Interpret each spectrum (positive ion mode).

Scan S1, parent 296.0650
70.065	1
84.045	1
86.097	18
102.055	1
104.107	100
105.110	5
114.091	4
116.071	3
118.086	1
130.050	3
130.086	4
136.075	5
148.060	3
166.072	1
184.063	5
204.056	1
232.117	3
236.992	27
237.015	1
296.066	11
[M+K]+ of C8H20NO6P: Glycero-3-phosphocholine, C[N+](C)(C)CCOP(=O)([O-])OCC(O)CO. Elutes at 1.6 min.
Assigned peaks: 86.097 = C5H12N+; 104.107 = C5H14NO+ choline; 136.075 = C8H10NO+ (loss of H10KO5P); 236.992 = C5H11KO6P+ from *CCOP(=O)([O-])OCC(O)CO; 296.066 = C8H20KNO6P+ precursor
Structure candidates for C8H20NO6P [M+K]+, most likely first: Glycero-3-phosphocholine, C[N+](C)(C)CCOP(=O)([O-])OCC(O)CO (94%); not listed (6%)

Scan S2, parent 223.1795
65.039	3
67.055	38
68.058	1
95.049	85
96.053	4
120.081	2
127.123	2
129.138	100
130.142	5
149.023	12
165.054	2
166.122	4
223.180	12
C13H23N2O+; most likely C13H22N2O as [M+H]+. No structure assigned. Elutes at 1.6 min.
Assigned peaks: 67.055 = C5H7+ (loss of C8H16N2O); 95.049 = C6H7O+ (loss of C7H16N2); 129.138 = C7H17N2+ (loss of C6H6O); 223.180 = C13H23N2O+ precursor
Structure candidates for C13H22N2O [M+H]+, most likely first: Nigragillin, CC=CC=CC(=O)N1CC(C)N(C)CC1C (28%); 1-(2,4,6-trimethylpiperazin-1-yl)hexa-2,4-dien-1-one, CC=CC=CC(=O)N1C(C)CN(C)CC1C (10%); not listed (62%)

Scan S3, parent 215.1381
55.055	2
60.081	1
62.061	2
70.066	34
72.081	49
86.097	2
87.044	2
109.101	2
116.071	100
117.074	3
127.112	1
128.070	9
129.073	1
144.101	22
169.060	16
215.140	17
Level 2: Valylproline | C10H18N2O3 | [M+H]+ | CC(C)C(N)C(=O)N1CCCC1C(=O)O. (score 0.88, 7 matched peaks). Elutes at 1.6 min.
Assigned peaks: 55.055 = C4H7+ (loss of C6H12N2O3); 70.066 = C4H8N+ pyrrolinium (proline/pyrrolidine immonium); 72.081 = C4H10N+ valine immonium; 86.097 = C5H12N+ (loss of C5H7NO3); 116.071 = C5H10NO2+ from *N1CCCC1C(=O)O; 215.140 = C10H19N2O3+ precursor

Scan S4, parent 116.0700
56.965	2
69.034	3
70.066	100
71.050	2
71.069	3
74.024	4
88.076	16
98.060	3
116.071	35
Ion formula C5H10NO2+; adduct and structure open. May be an in-source fragment. Elutes at 1.7 min.
Assigned peaks: 70.066 = C4H8N+ (loss of CH2O2); 88.076 = C4H10NO+ (loss of CO); 116.071 = C5H10NO2+ precursor

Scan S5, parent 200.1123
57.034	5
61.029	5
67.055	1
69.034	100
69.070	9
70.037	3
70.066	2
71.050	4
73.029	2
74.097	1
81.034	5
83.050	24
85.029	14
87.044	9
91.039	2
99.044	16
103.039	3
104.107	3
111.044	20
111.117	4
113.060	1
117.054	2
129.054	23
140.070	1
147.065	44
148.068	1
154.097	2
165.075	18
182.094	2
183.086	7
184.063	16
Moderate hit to Mannitol, C(O)C(O)C(O)C(O)C(O)CO; C6H14O6 as [M+NH4]+. The formula is firmer than the structure. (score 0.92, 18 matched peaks). Elutes at 1.7 min.
Assigned peaks: 57.034 = C3H5O+ (loss of C3H13NO5); 61.029 = C2H5O2+ (loss of C4H13NO4); 69.034 = C4H5O+ (loss of C2H13NO5); 71.050 = C4H7O+ (loss of C2H11NO5); 73.029 = C3H5O2+ (loss of C3H13NO4); 81.034 = C5H5O+ (loss of CH13NO5); 83.050 = C5H7O+ (loss of CH11NO5); 85.029 = C4H5O2+ (loss of C2H13NO4); 87.044 = C4H7O2+ (loss of C2H11NO4); 91.039 = C3H7O3+ (loss of C3H11NO3); 99.044 = C5H7O2+ (loss of CH11NO4); 103.039 = C4H7O3+ (loss of C2H11NO3); 111.044 = C6H7O2+ (loss of H11NO4); 117.054 = C5H9O3+ (loss of CH9NO3); 129.054 = C6H9O3+ (loss of H9NO3); 147.065 = C6H11O4+ (loss of 2 H2O + NH3); 165.075 = C6H13O5+ (loss of H2O + NH3); 183.086 = C6H15O6+ (loss of NH3)

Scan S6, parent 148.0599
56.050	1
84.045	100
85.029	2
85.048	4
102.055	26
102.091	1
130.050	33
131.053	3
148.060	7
glutamic acid, C5H9NO4, [M+H]+, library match (level 2). SMILES NC(CCC(=O)O)C(=O)O. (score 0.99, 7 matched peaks). Elutes at 1.7 min.
Assigned peaks: 56.050 = C3H6N+ (loss of C2H4O4); 84.045 = C4H6NO+ (loss of CH2O2 + H2O); 85.029 = C4H5O2+ (loss of CH5NO2); 102.055 = C4H8NO2+ (loss of CH2O2); 130.050 = C5H8NO3+ (loss of H2O); 148.060 = C5H10NO4+ precursor

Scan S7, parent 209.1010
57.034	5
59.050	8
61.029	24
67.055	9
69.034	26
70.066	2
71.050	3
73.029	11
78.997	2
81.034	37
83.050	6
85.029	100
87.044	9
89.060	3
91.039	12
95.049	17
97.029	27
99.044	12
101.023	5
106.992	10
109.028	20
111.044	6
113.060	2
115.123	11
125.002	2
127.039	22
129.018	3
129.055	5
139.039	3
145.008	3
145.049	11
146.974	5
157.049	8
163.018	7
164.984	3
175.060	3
C8H17O6+; most likely C8H16O6 as [M+H]+. No structure assigned. Likely class: Organooxygen compounds. Elutes at 1.8 min.
Assigned peaks: 57.034 = C3H5O+ (loss of C5H12O5); 59.050 = C3H7O+ (loss of C5H10O5); 61.029 = C2H5O2+ (loss of C6H12O4); 67.055 = C5H7+ (loss of C3H10O6); 69.034 = C4H5O+ (loss of C4H12O5); 73.029 = C3H5O2+ (loss of C5H12O4); 81.034 = C5H5O+ (loss of C3H12O5); 83.050 = C5H7O+ (loss of C3H10O5); 85.029 = C4H5O2+ (loss of C4H12O4); 87.044 = C4H7O2+ (loss of C4H10O4); 91.039 = C3H7O3+ (loss of C5H10O3); 95.049 = C6H7O+ (loss of C2H10O5); 97.029 = C5H5O2+ (loss of C3H12O4); 99.044 = C5H7O2+ (loss of C3H10O4); 101.023 = C4H5O3+ (loss of C4H12O3); 109.028 = C6H5O2+ (loss of C2H12O4); 111.044 = C6H7O2+ (loss of C2H10O4); 127.039 = C6H7O3+ (loss of C2H10O3); 129.055 = C6H9O3+ (loss of C2H8O3); 145.049 = C6H9O4+ (loss of C2H8O2); 157.049 = C7H9O4+ (loss of CH8O2)
Structure candidates for C8H16O6 [M+H]+, most likely first: Eleutheroside C, CCOC1OC(CO)C(O)C(O)C1O (35%); not listed (65%)

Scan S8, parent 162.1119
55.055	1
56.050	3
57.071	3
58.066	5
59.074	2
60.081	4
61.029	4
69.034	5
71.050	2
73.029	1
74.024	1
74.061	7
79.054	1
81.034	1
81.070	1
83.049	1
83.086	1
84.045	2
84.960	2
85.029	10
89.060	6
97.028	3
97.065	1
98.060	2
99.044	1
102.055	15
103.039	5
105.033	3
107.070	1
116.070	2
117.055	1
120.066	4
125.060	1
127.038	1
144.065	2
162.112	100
Ion formula C7H16NO3+; adduct and structure open. Elutes at 1.9 min.
Assigned peaks: 55.055 = C4H7+ (loss of C3H9NO3); 56.050 = C3H6N+ (loss of C4H10O3); 57.071 = C4H9+ (loss of C3H7NO3); 58.066 = C3H8N+ (loss of C4H8O3); 60.081 = C3H10N+ (loss of C4H6O3); 61.029 = C2H5O2+ (loss of C5H11NO); 69.034 = C4H5O+ (loss of C3H11NO2); 71.050 = C4H7O+ (loss of C3H9NO2); 73.029 = C3H5O2+ (loss of C4H11NO); 74.024 = C2H4NO2+ (loss of C5H12O); 74.061 = C3H8NO+ (loss of C4H8O2); 79.054 = C6H7+ (loss of CH9NO3); 81.034 = C5H5O+ (loss of C2H11NO2); 81.070 = C6H9+ (loss of CH7NO3); 83.049 = C5H7O+ (loss of C2H9NO2); 83.086 = C6H11+ (loss of CH5NO3); 84.045 = C4H6NO+ (loss of C3H10O2); 85.029 = C4H5O2+ (loss of C3H11NO); 89.060 = C4H9O2+ (loss of C3H7NO); 97.065 = C6H9O+ (loss of CH7NO2); 98.060 = C5H8NO+ (loss of C2H8O2); 99.044 = C5H7O2+ (loss of C2H9NO); 102.055 = C4H8NO2+ (loss of C3H8O); 103.039 = C4H7O3+ (loss of C3H9N); 107.070 = C4H11O3+ (loss of C3H5N); 116.070 = C5H10NO2+ (loss of C2H6O); 117.055 = C5H9O3+ (loss of C2H7N); 120.066 = C4H10NO3+ (loss of C3H6); 162.112 = C7H16NO3+ precursor

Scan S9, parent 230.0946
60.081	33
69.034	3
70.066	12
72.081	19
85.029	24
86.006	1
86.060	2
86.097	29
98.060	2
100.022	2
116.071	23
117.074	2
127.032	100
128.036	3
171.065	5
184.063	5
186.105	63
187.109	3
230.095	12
Ion formula C9H16N3O2S+; adduct and structure open. Elutes at 1.9 min.
Assigned peaks: 60.081 = C3H10N+ (loss of C6H6N2O2S); 70.066 = C4H8N+ (loss of C5H8N2O2S); 72.081 = C4H10N+ (loss of C5H6N2O2S); 85.029 = C4H5O2+ (loss of C5H11N3S); 86.097 = C5H12N+ (loss of C4H4N2O2S); 116.071 = C5H10NO2+ (loss of C4H6N2S); 127.032 = C5H7N2S+ (loss of C4H9NO2); 186.105 = C8H16N3S+ (loss of CO2); 230.095 = C9H16N3O2S+ precursor

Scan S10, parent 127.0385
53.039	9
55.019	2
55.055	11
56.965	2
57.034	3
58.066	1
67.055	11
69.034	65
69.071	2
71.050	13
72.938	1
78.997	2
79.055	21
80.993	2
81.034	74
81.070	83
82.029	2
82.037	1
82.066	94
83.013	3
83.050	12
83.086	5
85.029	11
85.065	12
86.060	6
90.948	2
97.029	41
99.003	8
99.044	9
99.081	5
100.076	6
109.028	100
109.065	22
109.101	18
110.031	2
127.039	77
Ion formula C6H7O3+; adduct and structure open. May be an in-source fragment. Elutes at 2.0 min.
Assigned peaks: 53.039 = C4H5+ (loss of C2H2O3); 55.055 = C4H7+ (loss of C2O3); 69.034 = C4H5O+ (loss of C2H2O2); 71.050 = C4H7O+ (loss of C2O2); 81.034 = C5H5O+ (loss of CH2O2); 83.050 = C5H7O+ (loss of CO2); 85.029 = C4H5O2+ (loss of C2H2O); 97.029 = C5H5O2+ (loss of CH2O); 99.044 = C5H7O2+ (loss of CO); 109.028 = C6H5O2+ (loss of H2O); 127.039 = C6H7O3+ precursor

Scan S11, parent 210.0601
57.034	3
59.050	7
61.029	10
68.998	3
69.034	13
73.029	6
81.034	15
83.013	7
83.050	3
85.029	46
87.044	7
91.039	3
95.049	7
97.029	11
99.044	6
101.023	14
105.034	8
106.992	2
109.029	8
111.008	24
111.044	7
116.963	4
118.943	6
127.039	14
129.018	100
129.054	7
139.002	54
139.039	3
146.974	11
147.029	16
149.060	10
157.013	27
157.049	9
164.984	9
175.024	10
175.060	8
C6H12NO7+; most likely C6H8O7 as [M+NH4]+. No structure assigned. Elutes at 2.0 min.
Assigned peaks: 59.050 = C3H7O+ (loss of C3H5NO6); 61.029 = C2H5O2+ (loss of C4H7NO5); 69.034 = C4H5O+ (loss of C2H7NO6); 73.029 = C3H5O2+ (loss of C3H7NO5); 81.034 = C5H5O+ (loss of CH7NO6); 83.013 = C4H3O2+ (loss of C2H9NO5); 85.029 = C4H5O2+ (loss of C2H7NO5); 87.044 = C4H7O2+ (loss of C2H5NO5); 97.029 = C5H5O2+ (loss of CH7NO5); 99.044 = C5H7O2+ (loss of CH5NO5); 101.023 = C4H5O3+ (loss of C2H7NO4); 111.008 = C5H3O3+ (loss of CH9NO4); 129.018 = C5H5O4+ (loss of CH7NO3); 147.029 = C5H7O5+ (loss of CH5NO2); 157.013 = C6H5O5+ (loss of 2 H2O + NH3); 175.024 = C6H7O6+ (loss of H2O + NH3)
Structure candidates for C6H8O7 [M+NH4]+, most likely first: Citric acid, O=C(O)CC(O)(CC(=O)O)C(=O)O (49%); 2-(dioxiran-3-ylmethyl)-2-hydroxybutanedioic acid, O=C(O)CC(O)(CC1OO1)C(=O)O (5%); 4,5-dehydro-glucuronic acid, O=C(O)C1=C(O)C(O)C(O)C(O)O1 (3%); Glucaro-1,4-lactone, O=C1OC(C(O)C(=O)O)C(O)C1O (3%); not listed (40%)

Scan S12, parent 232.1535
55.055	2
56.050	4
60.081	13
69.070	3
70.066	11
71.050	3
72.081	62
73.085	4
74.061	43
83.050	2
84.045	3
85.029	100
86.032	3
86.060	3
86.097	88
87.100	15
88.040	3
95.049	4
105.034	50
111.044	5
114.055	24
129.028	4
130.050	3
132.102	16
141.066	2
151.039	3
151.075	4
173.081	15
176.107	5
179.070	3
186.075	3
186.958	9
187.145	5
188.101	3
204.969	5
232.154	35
[M+H]+ of CAR 4:0, C11H21NO4 (rule-based lipid annotation). Elutes at 2.1 min.
Assigned peaks: 60.081 = C3H10N+ (loss of C8H12O4); 70.066 = C4H8N+ (loss of C7H14O4); 72.081 = C4H10N+ (loss of C7H12O4); 74.061 = C3H8NO+ (loss of C8H14O3); 85.029 = C4H5O2+ (loss of C7H17NO2); 86.097 = C5H12N+ (loss of C6H10O4); 105.034 = C7H5O+ (loss of C4H17NO3); 111.044 = C6H7O2+ (loss of C5H15NO2); 114.055 = C5H8NO2+ (loss of C6H14O2); 132.102 = C6H14NO2+ (loss of C5H8O2); 173.081 = C8H13O4+ (loss of C3H9N); 232.154 = C11H22NO4+ precursor

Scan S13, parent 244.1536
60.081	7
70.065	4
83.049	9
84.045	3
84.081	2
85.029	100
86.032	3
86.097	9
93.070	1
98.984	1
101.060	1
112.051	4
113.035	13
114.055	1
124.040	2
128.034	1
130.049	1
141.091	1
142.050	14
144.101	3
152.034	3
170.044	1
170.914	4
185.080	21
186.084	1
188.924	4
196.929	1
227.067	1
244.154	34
[M+H]+ of CAR 5:1, C12H21NO4 (rule-based lipid annotation). Elutes at 2.1 min.
Assigned peaks: 60.081 = C3H10N+ (loss of C9H12O4); 70.065 = C4H8N+ (loss of C8H14O4); 83.049 = C5H7O+ (loss of C7H15NO3); 85.029 = C4H5O2+ (loss of C8H17NO2); 86.097 = C5H12N+ (loss of C7H10O4); 142.050 = C6H8NO3+ (loss of C6H14O); 185.080 = C9H13O4+ (loss of C3H9N); 244.154 = C12H22NO4+ precursor

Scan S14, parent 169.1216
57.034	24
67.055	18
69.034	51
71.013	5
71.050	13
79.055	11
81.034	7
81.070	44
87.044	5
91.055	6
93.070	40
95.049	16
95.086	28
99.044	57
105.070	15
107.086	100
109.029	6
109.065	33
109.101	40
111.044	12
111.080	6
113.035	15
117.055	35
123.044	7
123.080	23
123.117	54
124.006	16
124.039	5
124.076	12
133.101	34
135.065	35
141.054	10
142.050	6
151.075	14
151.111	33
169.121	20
Ion formula C10H17O2+; adduct and structure open. Elutes at 2.1 min.
Assigned peaks: 57.034 = C3H5O+ (loss of C7H12O); 67.055 = C5H7+ (loss of C5H10O2); 69.034 = C4H5O+ (loss of C6H12O); 71.013 = C3H3O2+ (loss of C7H14); 71.050 = C4H7O+ (loss of C6H10O); 79.055 = C6H7+ (loss of C4H10O2); 81.034 = C5H5O+ (loss of C5H12O); 81.070 = C6H9+ (loss of C4H8O2); 87.044 = C4H7O2+ (loss of C6H10); 91.055 = C7H7+ (loss of C3H10O2); 93.070 = C7H9+ (loss of C3H8O2); 95.049 = C6H7O+ (loss of C4H10O); 95.086 = C7H11+ (loss of C3H6O2); 99.044 = C5H7O2+ (loss of C5H10); 105.070 = C8H9+ (loss of C2H8O2); 107.086 = C8H11+ (loss of C2H6O2); 109.065 = C7H9O+ (loss of C3H8O); 109.101 = C8H13+ (loss of C2H4O2); 111.044 = C6H7O2+ (loss of C4H10); 111.080 = C7H11O+ (loss of C3H6O); 123.080 = C8H11O+ (loss of C2H6O); 123.117 = C9H15+ (loss of CH2O2); 133.101 = C10H13+ (loss of 2 H2O); 151.111 = C10H15O+ (loss of H2O); 169.121 = C10H17O2+ precursor

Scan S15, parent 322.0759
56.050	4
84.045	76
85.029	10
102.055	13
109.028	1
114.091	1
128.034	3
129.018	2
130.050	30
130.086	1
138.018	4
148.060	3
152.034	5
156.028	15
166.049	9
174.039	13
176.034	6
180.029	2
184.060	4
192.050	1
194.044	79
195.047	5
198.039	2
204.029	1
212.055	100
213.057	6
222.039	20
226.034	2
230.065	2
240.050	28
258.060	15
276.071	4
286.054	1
C11H16NO10+; most likely C11H15NO10 as [M+H]+. No structure assigned. Elutes at 2.1 min.
Assigned peaks: 56.050 = C3H6N+; 84.045 = C4H6NO+; 85.029 = C4H5O2+; 102.055 = C4H8NO2+; 130.050 = C5H8NO3+ (loss of C6H8O7); 152.034 = C7H6NO3+ (loss of C4H10O7); 156.028 = C6H6NO4+ (loss of C5H10O6); 166.049 = C8H8NO3+ (loss of C3H8O7); 174.039 = C6H8NO5+ (loss of C5H8O5); 176.034 = C9H6NO3+ (loss of C2H10O7); 194.044 = C9H8NO4+ (loss of C2H8O6); 212.055 = C9H10NO5+ (loss of C2H6O5); 222.039 = C10H8NO5+ (loss of CH8O5); 240.050 = C10H10NO6+ (loss of CH6O4); 258.060 = C10H12NO7+ (loss of CH2O2 + H2O)
Structure candidates for C11H15NO10 [M+H]+, most likely first: O=C(O)CCC(NC(=O)CC(O)(CC(=O)O)C(=O)O)C(=O)O (30%); O=C(O)CCC(NC(=O)C(O)(CC(=O)O)CC(=O)O)C(=O)O (23%); NC(CCC(=O)O)C(=O)OC(CC(=O)O)(CC(=O)O)C(=O)O (5%); not listed (42%)

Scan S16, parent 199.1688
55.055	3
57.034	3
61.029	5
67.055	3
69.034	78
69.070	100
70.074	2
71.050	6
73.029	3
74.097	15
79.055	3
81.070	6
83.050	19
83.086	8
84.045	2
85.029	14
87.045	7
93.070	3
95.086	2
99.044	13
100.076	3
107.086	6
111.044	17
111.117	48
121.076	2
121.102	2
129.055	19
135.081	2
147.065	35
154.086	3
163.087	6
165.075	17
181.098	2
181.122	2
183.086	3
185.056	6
Ion formula C12H23O2+; adduct and structure open. Elutes at 2.1 min.
Assigned peaks: 61.029 = C2H5O2+ (loss of C10H18); 69.034 = C4H5O+ (loss of C8H18O); 69.070 = C5H9+ (loss of C7H14O2); 71.050 = C4H7O+ (loss of C8H16O); 81.070 = C6H9+ (loss of C6H14O2); 83.050 = C5H7O+ (loss of C7H16O); 83.086 = C6H11+ (loss of C6H12O2); 85.029 = C4H5O2+ (loss of C8H18); 87.045 = C4H7O2+ (loss of C8H16); 99.044 = C5H7O2+ (loss of C7H16); 107.086 = C8H11+ (loss of C4H12O2); 111.117 = C8H15+ (loss of C4H8O2)

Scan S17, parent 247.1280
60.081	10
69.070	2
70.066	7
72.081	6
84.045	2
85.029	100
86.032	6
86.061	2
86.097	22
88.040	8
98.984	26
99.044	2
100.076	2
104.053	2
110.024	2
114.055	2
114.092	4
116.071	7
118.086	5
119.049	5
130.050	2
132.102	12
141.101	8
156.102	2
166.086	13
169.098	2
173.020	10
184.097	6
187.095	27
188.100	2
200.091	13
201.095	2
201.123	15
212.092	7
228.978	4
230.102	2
C10H19N2O5+; most likely C10H18N2O5 as [M+H]+. No structure assigned. Elutes at 2.1 min.
Assigned peaks: 60.081 = C3H10N+ (loss of C7H9NO5); 70.066 = C4H8N+ (loss of C6H11NO5); 72.081 = C4H10N+ (loss of C6H9NO5); 85.029 = C4H5O2+ (loss of C6H14N2O3); 86.097 = C5H12N+ (loss of C5H7NO5); 88.040 = C3H6NO2+ (loss of C7H13NO3); 114.092 = C6H12NO+ (loss of C4H7NO4); 116.071 = C5H10NO2+ (loss of C5H9NO3); 118.086 = C5H12NO2+ (loss of C5H7NO3); 119.049 = C8H7O+ (loss of C2H12N2O4); 132.102 = C6H14NO2+ (loss of C4H5NO3); 141.101 = C7H13N2O+ (loss of C3H6O4); 166.086 = C9H12NO2+ (loss of CH7NO3); 184.097 = C9H14NO3+ (loss of CH5NO2); 200.091 = C9H14NO4+ (loss of CH5NO); 201.123 = C9H17N2O3+ (loss of CH2O2); 212.092 = C10H14NO4+ (loss of H2O + NH3)

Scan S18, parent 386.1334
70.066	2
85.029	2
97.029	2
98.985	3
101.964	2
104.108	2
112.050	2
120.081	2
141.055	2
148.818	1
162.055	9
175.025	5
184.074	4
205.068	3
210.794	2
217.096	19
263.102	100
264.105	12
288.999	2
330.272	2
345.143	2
Unassigned. Elutes at 2.2 min.

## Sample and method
Organisms in the study include: Bacteria, Fungi
MS platform: Q Exactive Plus
Run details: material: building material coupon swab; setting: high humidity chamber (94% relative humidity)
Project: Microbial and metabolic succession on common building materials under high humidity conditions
